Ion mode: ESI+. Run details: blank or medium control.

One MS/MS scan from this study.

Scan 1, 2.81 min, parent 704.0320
(128.989,6); (149.010,5); (220.948,5) C2F3N2O5S+; (271.924,4); (275.128,9); (386.020,5); (402.948,4); (412.048,7); (512.502,6); (562.006,10); (574.858,6); (581.064,4); (585.183,4); (622.019,13); (623.041,11) C18H18F3N2O19+ (H3NO2S lost); (626.300,5); (641.494,6); (644.015,100); (644.103,7); (645.006,42); (648.700,5); (686.923,5)
-> Formula C18H20F3N3O21S ([M+H]+), rings plus double bonds: 9. No structure assigned.
